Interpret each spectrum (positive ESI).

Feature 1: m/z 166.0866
{"peaks": [[121.0843, 28], [120.0813, 100, "C8H10N+ phenylalanine immonium"], [104.0559, 5], [103.0550, 34, "C8H7+ (loss of CH5NO2)"]]}
-> [M+H]+ of C9H11NO2: Phenylalanine, NC(Cc1ccccc1)C(=O)O. Likely class: Carboxylic acids and derivatives. Retention time: 0.6 min.
Chance of each structure for C9H11NO2 [M+H]+: Phenylalanine, NC(Cc1ccccc1)C(=O)O 0.93; other 0.07

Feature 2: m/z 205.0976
{"peaks": [[189.0731, 8], [188.0709, 45, "C11H10NO2+ (loss of NH3)"], [170.0600, 18, "C11H8NO+ (loss of H2O + NH3)"], [159.0912, 16, "C10H11N2+ tryptophan immonium"], [147.0642, 12], [146.0607, 100, "C9H8NO+ (loss of C2H5NO)"], [145.0825, 5], [144.0808, 31, "C10H10N+ (loss of CH3NO2)"], [143.0732, 17], [142.0654, 10, "C10H8N+ (loss of CH5NO2)"], [132.0811, 17, "C9H10N+ (*Cc1c[nH]c2ccccc12)"], [130.0649, 6, "C9H8N+ indolylmethyl (quinolinium)"], [118.0656, 31, "C8H8N+ (*c1c[nH]c2ccccc12)"], [115.0559, 5]]}
-> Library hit: Tryptophan; C11H12N2O2; [M+H]+; c1cccc2c(CC(N)C(=O)O)c[nH]c12. Belongs to Indoles and derivatives. Retention time: 1.2 min.

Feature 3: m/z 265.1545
{"peaks": [[248.1258, 4], [178.0586, 14], [177.0548, 100, "C10H9O3+ feruloyl acylium"], [149.0599, 4, "C9H9O2+ (*C=Cc1ccc(O)c(OC)c1)"], [145.0289, 54, "C9H5O2+"], [117.0328, 11, "C8H5O+"]]}
-> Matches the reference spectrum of Feruloylputrescine. Formula C14H20N2O3, ion [M+H]+, structure COc1cc(C=CC(=O)NCCCCN)ccc1O. Compound class: Phenylpropanoids and polyketides > Cinnamic acids and derivatives. Retention time: 2.0 min.

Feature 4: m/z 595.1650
{"peaks": [[302.0732, 18], [301.0711, 100, "C16H13O6+"], [288.0508, 4], [287.0527, 10, "C15H11O6+"], [286.0452, 6]]}
-> The ion is C27H31O15+. Likely class: Flavonoids. Retention time: 3.1 min.
Chance of each structure: Peonidin 3-O-sambubioside, COc1cc(-c2[o+]c3cc(O)cc(O)c3cc2OC2OC(CO)C(O)C(O)C2OC2OCC(O)C(O)C2O)ccc1O as [M]+ 0.11; 3'-Methoxyapiin, COc1cc(-c2cc(=O)c3c(O)cc(OC4OC(CO)C(O)C(O)C4OC4OCC(O)(CO)C4O)cc3o2)ccc1O as [M+H]+ 0.05; COc1cc(-c2cc(=O)c3c(O)cc(OC4OC(CO)C(O)C(O)C4OC4OCC(O)C(O)C4O)cc3o2)ccc1O as [M+H]+ 0.04; other 0.80

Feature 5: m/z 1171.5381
{"peaks": [[395.1174, 19, "C15H23O12+"], [377.1071, 27, "C15H21O11+"], [359.0965, 24, "C15H19O10+"], [341.0858, 35, "C15H17O9+"], [315.1062, 21, "C14H19O8+"], [293.1242, 51, "C12H21O8+"], [275.1142, 36, "C12H19O7+"], [273.0957, 21, "C12H17O7+"], [271.2421, 38, "C20H31+"], [257.1027, 26, "C12H17O6+"], [255.0856, 30, "C12H15O6+"], [250.0663, 20], [249.0605, 75, "C9H13O8+"], [239.0917, 50, "C12H15O5+"], [237.0760, 36, "C12H13O5+"], [231.0496, 91, "C9H11O7+"], [213.0394, 29, "C9H9O6+"], [201.0760, 21, "C9H13O5+"], [189.0401, 32, "C7H9O6+"], [171.0655, 18, "C8H11O4+"], [147.0655, 59, "C6H11O4+"], [147.0293, 19, "C5H7O5+"], [145.0492, 100, "C6H9O4+"], [129.0550, 55, "C6H9O3+"], [127.0394, 89, "C6H7O3+"], [111.0449, 42, "C6H7O2+"], [109.0293, 26, "C6H5O2+"], [105.0187, 40, "C3H5O4+"]]}
-> The ion is C53H87O28+. Likely class: Prenol lipids. Retention time: 3.9 min.

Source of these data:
Sample origin: Capsicum annuum
Instrument: maXis
Material: fruit
Method: maXis QTOF, C18, positive mode
Data set: 3D Nightshade MaXis
Keywords: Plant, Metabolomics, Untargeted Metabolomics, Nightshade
